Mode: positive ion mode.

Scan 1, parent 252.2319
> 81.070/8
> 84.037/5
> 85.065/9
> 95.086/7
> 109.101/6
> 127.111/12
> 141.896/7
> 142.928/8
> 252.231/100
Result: Composition C16H30NO+; not identified further. Estimated probability 0.90. Retention time: 10.5 min.
Assigned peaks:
  252.231 = C16H30NO+ precursor
  127.111 = C8H15O+ (loss of C8H15N)
  109.101 = C8H13+ (loss of C8H17NO)
  95.086 = C7H11+ (loss of C9H19NO)
  85.065 = C5H9O+ (loss of C11H21N)
  81.070 = C6H9+ (loss of C10H21NO)

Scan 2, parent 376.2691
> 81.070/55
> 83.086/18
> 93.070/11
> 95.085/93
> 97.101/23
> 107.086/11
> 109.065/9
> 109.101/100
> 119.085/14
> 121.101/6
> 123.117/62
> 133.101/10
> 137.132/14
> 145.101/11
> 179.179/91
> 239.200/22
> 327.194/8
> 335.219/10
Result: C19H38NO6+; most likely C19H34O6 as [M+NH4]+. No structure assigned. Estimated probability 0.96. Retention time: 10.6 min.
Assigned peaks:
  239.200 = C15H27O2+ (loss of C4H11NO4)
  179.179 = C13H23+ (loss of C6H15NO6)
  137.132 = C10H17+
  123.117 = C9H15+
  119.085 = C9H11+
  109.101 = C8H13+
  109.065 = C7H9O+
  107.086 = C8H11+
  97.101 = C7H13+
  95.085 = C7H11+
  93.070 = C7H9+
  83.086 = C6H11+
  81.070 = C6H9+

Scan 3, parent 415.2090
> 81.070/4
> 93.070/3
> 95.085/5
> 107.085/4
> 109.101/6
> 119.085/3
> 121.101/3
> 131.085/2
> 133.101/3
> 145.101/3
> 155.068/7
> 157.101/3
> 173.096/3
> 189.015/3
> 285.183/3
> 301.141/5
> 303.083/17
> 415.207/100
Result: C22H32NaO6+; most likely C22H32O6 as [M+Na]+. No structure assigned. Estimated probability 0.95. Retention time: 10.6 min.
Assigned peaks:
  415.207 = C22H32NaO6+ precursor
  303.083 = C14H16NaO6+ (loss of C8H16)
  301.141 = C16H22NaO4+ (loss of C6H10O2)
  189.015 = C8H6NaO4+
  173.096 = C12H13O+
  157.101 = C12H13+
  155.068 = C6H12NaO3+
  131.085 = C10H11+
  119.085 = C9H11+
  109.101 = C8H13+
  107.085 = C8H11+
  95.085 = C7H11+
  93.070 = C7H9+
  81.070 = C6H9+

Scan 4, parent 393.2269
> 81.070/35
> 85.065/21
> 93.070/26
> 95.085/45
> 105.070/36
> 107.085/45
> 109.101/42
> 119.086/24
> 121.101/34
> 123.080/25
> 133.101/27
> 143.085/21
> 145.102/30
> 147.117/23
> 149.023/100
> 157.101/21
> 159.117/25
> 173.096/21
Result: C22H33O6+; most likely C22H32O6 as [M+H]+. No structure assigned. Estimated probability 0.92. Retention time: 10.6 min.
Assigned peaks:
  173.096 = C12H13O+
  159.117 = C12H15+
  157.101 = C12H13+
  149.023 = C8H5O3+
  147.117 = C11H15+
  143.085 = C11H11+
  123.080 = C8H11O+
  119.086 = C9H11+
  109.101 = C8H13+
  107.085 = C8H11+
  105.070 = C8H9+
  95.085 = C7H11+
  93.070 = C7H9+
  85.065 = C5H9O+
  81.070 = C6H9+

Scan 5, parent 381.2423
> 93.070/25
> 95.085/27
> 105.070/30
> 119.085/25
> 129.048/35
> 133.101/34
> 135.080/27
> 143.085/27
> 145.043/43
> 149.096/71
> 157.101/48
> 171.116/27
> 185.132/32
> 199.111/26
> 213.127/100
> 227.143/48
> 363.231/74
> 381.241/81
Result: Composition C25H33O3+; not identified further. Estimated probability 0.94. Retention time: 10.6 min.
Assigned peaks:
  381.241 = C25H33O3+ precursor
  363.231 = C25H31O2+ (loss of H2O)
  227.143 = C16H19O+ (loss of C9H14O2)
  213.127 = C15H17O+ (loss of C10H16O2)
  199.111 = C14H15O+ (loss of C11H18O2)
  185.132 = C14H17+ (loss of C11H16O3)
  171.116 = C13H15+
  157.101 = C12H13+
  149.096 = C10H13O+
  143.085 = C11H11+
  135.080 = C9H11O+
  119.085 = C9H11+
  105.070 = C8H9+
  95.085 = C7H11+
  93.070 = C7H9+

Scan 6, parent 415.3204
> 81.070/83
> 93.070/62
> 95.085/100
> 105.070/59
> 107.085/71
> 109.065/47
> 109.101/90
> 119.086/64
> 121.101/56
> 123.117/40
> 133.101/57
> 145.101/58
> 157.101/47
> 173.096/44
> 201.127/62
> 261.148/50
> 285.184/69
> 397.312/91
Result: Composition C27H43O3+; not identified further. Estimated probability 1.00. Retention time: 10.6 min.
Assigned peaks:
  285.184 = C19H25O2+ (loss of C8H18O)
  261.148 = C16H21O3+ (loss of C11H22)
  201.127 = C14H17O+
  173.096 = C12H13O+
  157.101 = C12H13+
  123.117 = C9H15+
  119.086 = C9H11+
  109.101 = C8H13+
  109.065 = C7H9O+
  107.085 = C8H11+
  105.070 = C8H9+
  95.085 = C7H11+
  93.070 = C7H9+
  81.070 = C6H9+

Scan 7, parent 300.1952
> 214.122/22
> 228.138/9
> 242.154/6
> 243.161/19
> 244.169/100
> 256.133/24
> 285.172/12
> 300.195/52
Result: C19H26NO2+; most likely C19H25NO2 as [M+H]+. No structure assigned. Estimated probability 0.82. Retention time: 10.7 min.
Assigned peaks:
  300.195 = C19H26NO2+ precursor
  285.172 = C18H23NO2+•
  256.133 = C16H18NO2+ (loss of C3H8)
  244.169 = C16H22NO+ (loss of C3H4O)
  243.161 = C16H21NO+•
  242.154 = C16H20NO+ (loss of C3H6O)
  228.138 = C15H18NO+ (loss of C4H8O)
  214.122 = C14H16NO+ (loss of C5H10O)

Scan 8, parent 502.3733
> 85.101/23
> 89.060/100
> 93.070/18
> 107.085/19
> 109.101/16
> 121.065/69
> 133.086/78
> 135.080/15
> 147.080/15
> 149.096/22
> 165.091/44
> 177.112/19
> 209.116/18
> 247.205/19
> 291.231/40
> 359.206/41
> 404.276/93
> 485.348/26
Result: Composition C27H52NO7+; not identified further. Estimated probability 1.00. Retention time: 10.7 min.
Assigned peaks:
  485.348 = C27H49O7+ (loss of NH3)
  359.206 = C18H31O7+ (loss of C9H21N)
  247.205 = C17H27O+
  209.116 = C12H17O3+
  165.091 = C10H13O2+
  149.096 = C10H13O+
  147.080 = C10H11O+
  135.080 = C9H11O+
  121.065 = C8H9O+
  109.101 = C8H13+
  107.085 = C8H11+
  93.070 = C7H9+
  85.101 = C6H13+

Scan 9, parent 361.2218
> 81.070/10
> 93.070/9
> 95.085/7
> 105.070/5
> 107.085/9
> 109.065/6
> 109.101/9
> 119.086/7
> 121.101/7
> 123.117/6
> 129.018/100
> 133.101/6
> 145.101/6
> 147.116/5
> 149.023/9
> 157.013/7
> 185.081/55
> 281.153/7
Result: Tributyl citrate, CCCCOC(=O)CC(O)(CC(=O)OCCCC)C(=O)OCCCC or a close isomer (C18H32O7, [M+H]+). Estimated probability 0.95. Retention time: 10.8 min.
Assigned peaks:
  185.081 = C9H13O4+ (loss of C9H20O3)
  157.013 = C6H5O5+
  149.023 = C8H5O3+
  147.116 = C11H15+
  129.018 = C5H5O4+
  123.117 = C9H15+
  119.086 = C9H11+
  109.101 = C8H13+
  109.065 = C7H9O+
  107.085 = C8H11+
  105.070 = C8H9+
  95.085 = C7H11+
  93.070 = C7H9+
  81.070 = C6H9+
Structure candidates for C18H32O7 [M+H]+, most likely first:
  Tributyl citrate, CCCCOC(=O)CC(O)(CC(=O)OCCCC)C(=O)OCCCC (28%)
  tris(2-methylpropyl) 2-hydroxypropane-1,2,3-tricarboxylate, CC(C)COC(=O)CC(O)(CC(=O)OCC(C)C)C(=O)OCC(C)C (4%)
  none of these (68%)

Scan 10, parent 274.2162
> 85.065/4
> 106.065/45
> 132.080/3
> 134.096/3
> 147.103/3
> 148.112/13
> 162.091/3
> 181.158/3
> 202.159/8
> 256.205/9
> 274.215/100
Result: Composition C18H28NO+; not identified further. Estimated probability 0.98. Retention time: 10.8 min.
Assigned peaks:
  274.215 = C18H28NO+ precursor
  256.205 = C18H26N+ (loss of H2O)
  202.159 = C14H20N+ (loss of C4H8O)
  181.158 = C12H21O+ (loss of C6H7N)
  162.091 = C10H12NO+ (loss of C8H16)
  148.112 = C10H14N+ (loss of C8H14O)
  134.096 = C9H12N+ (loss of C9H16O)
  132.080 = C9H10N+ (loss of C9H18O)
  106.065 = C7H8N+ (loss of C11H20O)
  85.065 = C5H9O+ (loss of C13H19N)

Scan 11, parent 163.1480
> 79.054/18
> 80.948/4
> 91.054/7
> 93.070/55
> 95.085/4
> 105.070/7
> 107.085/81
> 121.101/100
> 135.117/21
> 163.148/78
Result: Composition C12H19+; not identified further. Estimated probability 1.00. Retention time: 10.8 min.
Assigned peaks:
  163.148 = C12H19+ precursor
  135.117 = C10H15+ (loss of C2H4)
  107.085 = C8H11+ (loss of C4H8)
  105.070 = C8H9+ (loss of C4H10)
  95.085 = C7H11+ (loss of C5H8)
  93.070 = C7H9+ (loss of C5H10)
  91.054 = C7H7+ (loss of C5H12)
  79.054 = C6H7+ (loss of C6H12)

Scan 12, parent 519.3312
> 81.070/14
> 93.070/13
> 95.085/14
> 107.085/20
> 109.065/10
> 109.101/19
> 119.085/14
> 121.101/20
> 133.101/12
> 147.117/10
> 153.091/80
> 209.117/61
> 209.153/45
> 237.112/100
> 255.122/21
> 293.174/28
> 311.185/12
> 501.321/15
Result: C30H47O7+; most likely C30H46O7 as [M+H]+. No structure assigned. Estimated probability 0.84. Retention time: 11.0 min.
Assigned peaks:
  501.321 = C30H45O6+ (loss of H2O)
  311.185 = C17H27O5+
  293.174 = C17H25O4+
  255.122 = C13H19O5+
  237.112 = C13H17O4+
  209.153 = C13H21O2+
  209.117 = C12H17O3+
  153.091 = C9H13O2+
  147.117 = C11H15+
  119.085 = C9H11+
  109.101 = C8H13+
  109.065 = C7H9O+
  107.085 = C8H11+
  95.085 = C7H11+
  93.070 = C7H9+
  81.070 = C6H9+

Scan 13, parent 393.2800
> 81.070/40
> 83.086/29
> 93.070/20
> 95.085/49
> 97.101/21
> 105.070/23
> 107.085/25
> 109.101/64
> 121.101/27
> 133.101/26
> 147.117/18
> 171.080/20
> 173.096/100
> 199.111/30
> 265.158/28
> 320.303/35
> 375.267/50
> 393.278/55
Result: Best ion formula, uncertain: C27H37O2+. Estimated probability 0.77. Retention time: 11.0 min.
Assigned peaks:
  393.278 = C27H37O2+ precursor
  375.267 = C27H35O+ (loss of H2O)
  265.158 = C19H21O+ (loss of C8H16O)
  199.111 = C14H15O+ (loss of C13H22O)
  173.096 = C12H13O+
  171.080 = C12H11O+
  147.117 = C11H15+
  109.101 = C8H13+
  107.085 = C8H11+
  105.070 = C8H9+
  97.101 = C7H13+
  95.085 = C7H11+
  93.070 = C7H9+
  83.086 = C6H11+
  81.070 = C6H9+

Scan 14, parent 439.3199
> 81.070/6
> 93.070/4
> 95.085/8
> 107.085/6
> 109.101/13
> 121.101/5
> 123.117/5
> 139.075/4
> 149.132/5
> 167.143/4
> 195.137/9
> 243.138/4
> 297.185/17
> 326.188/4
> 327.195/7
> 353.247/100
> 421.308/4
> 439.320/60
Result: Composition C29H43O3+; not identified further. Estimated probability 0.97. Retention time: 11.2 min.
Assigned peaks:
  439.320 = C29H43O3+ precursor
  353.247 = C24H33O2+ (loss of C5H10O)
  327.195 = C21H27O3+ (loss of C8H16)
  297.185 = C20H25O2+ (loss of C9H18O)
  195.137 = C12H19O2+
  149.132 = C11H17+
  123.117 = C9H15+
  109.101 = C8H13+
  107.085 = C8H11+
  95.085 = C7H11+
  93.070 = C7H9+
  81.070 = C6H9+

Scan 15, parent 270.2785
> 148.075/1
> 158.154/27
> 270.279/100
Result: C17H36NO+; most likely C17H35NO as [M+H]+. No structure assigned. Estimated probability 0.92. Retention time: 11.2 min.
Assigned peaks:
  270.279 = C17H36NO+ precursor
  158.154 = C9H20NO+ (loss of C8H16)
Structure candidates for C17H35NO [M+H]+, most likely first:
  N-octylnonanamide, CCCCCCCCNC(=O)CCCCCCCC (29%)
  7-methyl-N-octyloctanamide, CCCCCCCCNC(=O)CCCCCC(C)C (3%)
  none of these (68%)

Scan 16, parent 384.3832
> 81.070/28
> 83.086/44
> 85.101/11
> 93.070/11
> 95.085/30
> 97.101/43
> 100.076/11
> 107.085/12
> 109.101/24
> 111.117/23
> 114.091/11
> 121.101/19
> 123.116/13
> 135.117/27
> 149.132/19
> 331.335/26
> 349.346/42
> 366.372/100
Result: Composition C24H50NO2+; not identified further. Estimated probability 1.00. Retention time: 11.7 min.
Assigned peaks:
  366.372 = C24H48NO+ (loss of H2O)
  349.346 = C24H45O+ (loss of H2O + NH3)
  331.335 = C24H43+ (loss of 2 H2O + NH3)
  149.132 = C11H17+
  135.117 = C10H15+
  123.116 = C9H15+
  114.091 = C6H12NO+
  111.117 = C8H15+
  109.101 = C8H13+
  107.085 = C8H11+
  100.076 = C5H10NO+
  97.101 = C7H13+
  95.085 = C7H11+
  93.070 = C7H9+
  85.101 = C6H13+
  83.086 = C6H11+
  81.070 = C6H9+

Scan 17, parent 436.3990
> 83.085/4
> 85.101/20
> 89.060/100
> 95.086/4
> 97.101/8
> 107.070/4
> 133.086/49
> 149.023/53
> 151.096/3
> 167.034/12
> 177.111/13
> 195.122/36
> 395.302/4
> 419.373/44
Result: C24H54NO5+; most likely C24H50O5 as [M+NH4]+. No structure assigned. Estimated probability 0.98. Retention time: 11.9 min.
Assigned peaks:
  419.373 = C24H51O5+ (loss of NH3)
  195.122 = C8H19O5+
  107.070 = C4H11O3+
  97.101 = C7H13+
  85.101 = C6H13+
Structure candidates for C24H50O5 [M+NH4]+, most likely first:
  2-[2-[2-(2-hexadecoxyethoxy)ethoxy]ethoxy]ethanol, CCCCCCCCCCCCCCCCOCCOCCOCCOCCO (45%)
  none of these (55%)

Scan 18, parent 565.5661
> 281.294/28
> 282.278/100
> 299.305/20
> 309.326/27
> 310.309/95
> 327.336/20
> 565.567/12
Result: Composition C36H73N2O2+; not identified further. Estimated probability 1.00. Retention time: 11.9 min.
Assigned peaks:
  565.567 = C36H73N2O2+ precursor
  327.336 = C20H43N2O+
  310.309 = C20H40NO+
  309.326 = C20H41N2+
  299.305 = C18H39N2O+
  282.278 = C18H36NO+
  281.294 = C18H37N2+

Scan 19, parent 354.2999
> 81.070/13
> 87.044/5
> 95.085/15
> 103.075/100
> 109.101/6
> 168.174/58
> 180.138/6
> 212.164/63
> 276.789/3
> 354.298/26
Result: Composition C21H40NO3+; not identified further. Estimated probability 0.95. Retention time: 12.2 min.
Assigned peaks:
  354.298 = C21H40NO3+ precursor
  212.164 = C12H22NO2+ (loss of C9H18O)
  180.138 = C11H18NO+ (loss of C10H22O2)
  168.174 = C11H22N+ (loss of C10H18O3)
  109.101 = C8H13+
  103.075 = C5H11O2+
  95.085 = C7H11+
  87.044 = C4H7O2+
  81.070 = C6H9+

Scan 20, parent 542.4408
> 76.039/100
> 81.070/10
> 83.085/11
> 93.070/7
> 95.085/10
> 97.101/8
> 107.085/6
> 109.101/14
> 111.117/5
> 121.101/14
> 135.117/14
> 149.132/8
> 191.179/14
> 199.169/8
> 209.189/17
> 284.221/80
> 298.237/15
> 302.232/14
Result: Composition C31H60NO6+; not identified further. Estimated probability 0.98. Retention time: 12.2 min.
Assigned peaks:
  302.232 = C16H32NO4+
  298.237 = C17H32NO3+
  284.221 = C16H30NO3+
  209.189 = C14H25O+
  199.169 = C12H23O2+
  191.179 = C14H23+
  149.132 = C11H17+
  135.117 = C10H15+
  111.117 = C8H15+
  109.101 = C8H13+
  107.085 = C8H11+
  97.101 = C7H13+
  95.085 = C7H11+
  93.070 = C7H9+
  83.085 = C6H11+
  81.070 = C6H9+
  76.039 = C2H6NO2+

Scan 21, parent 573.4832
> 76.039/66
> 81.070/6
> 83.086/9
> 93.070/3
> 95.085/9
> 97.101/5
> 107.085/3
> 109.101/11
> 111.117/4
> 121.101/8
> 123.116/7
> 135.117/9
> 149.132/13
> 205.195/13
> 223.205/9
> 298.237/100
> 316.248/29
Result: Composition C32H65N2O6+; not identified further. Class: Carboxylic acids and derivatives. Estimated probability 0.99. Retention time: 12.5 min.
Assigned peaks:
  316.248 = C17H34NO4+
  298.237 = C17H32NO3+
  223.205 = C15H27O+
  205.195 = C15H25+
  149.132 = C11H17+
  135.117 = C10H15+
  123.116 = C9H15+
  109.101 = C8H13+
  97.101 = C7H13+
  95.085 = C7H11+
  83.086 = C6H11+
  81.070 = C6H9+
  76.039 = C2H6NO2+

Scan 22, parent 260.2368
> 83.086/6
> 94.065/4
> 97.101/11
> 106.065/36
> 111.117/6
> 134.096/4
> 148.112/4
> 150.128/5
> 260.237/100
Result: Composition C18H30N+; not identified further. Estimated probability 0.99. Retention time: 12.5 min.
Assigned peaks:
  260.237 = C18H30N+ precursor
  150.128 = C10H16N+ (loss of C8H14)
  148.112 = C10H14N+ (loss of C8H16)
  134.096 = C9H12N+ (loss of C9H18)
  111.117 = C8H15+ (loss of C10H15N)
  106.065 = C7H8N+ (loss of C11H22)
  97.101 = C7H13+ (loss of C11H17N)
  94.065 = C6H8N+ (loss of C12H22)
  83.086 = C6H11+ (loss of C12H19N)

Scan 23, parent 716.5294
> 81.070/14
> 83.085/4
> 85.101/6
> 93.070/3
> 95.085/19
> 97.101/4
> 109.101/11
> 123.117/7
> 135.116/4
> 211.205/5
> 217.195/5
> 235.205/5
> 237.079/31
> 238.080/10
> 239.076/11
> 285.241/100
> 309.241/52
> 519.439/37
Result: Best ion formula, uncertain: C39H74NO10+. Estimated probability 0.56. Retention time: 12.6 min.
Assigned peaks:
  519.439 = C33H59O4+ (loss of C6H15NO6)
  309.241 = C19H33O3+
  285.241 = C17H33O3+
  239.076 = C8H15O8+
  237.079 = C15H11NO2+•
  235.205 = C16H27O+
  217.195 = C16H25+
  211.205 = C14H27O+
  123.117 = C9H15+
  109.101 = C8H13+
  97.101 = C7H13+
  95.085 = C7H11+
  85.101 = C6H13+
  81.070 = C6H9+

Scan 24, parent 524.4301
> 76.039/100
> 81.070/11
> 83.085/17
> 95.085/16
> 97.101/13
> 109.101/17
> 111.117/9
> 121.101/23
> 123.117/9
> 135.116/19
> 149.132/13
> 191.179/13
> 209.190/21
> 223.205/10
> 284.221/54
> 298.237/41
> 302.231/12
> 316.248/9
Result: Composition C31H58NO5+; not identified further. Estimated probability 1.00. Retention time: 12.7 min.
Assigned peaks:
  316.248 = C17H34NO4+
  302.231 = C16H32NO4+
  298.237 = C17H32NO3+
  284.221 = C16H30NO3+
  223.205 = C15H27O+
  209.190 = C14H25O+
  191.179 = C14H23+
  149.132 = C11H17+
  135.116 = C10H15+
  123.117 = C9H15+
  111.117 = C8H15+
  109.101 = C8H13+
  97.101 = C7H13+
  95.085 = C7H11+
  83.085 = C6H11+
  81.070 = C6H9+
  76.039 = C2H6NO2+
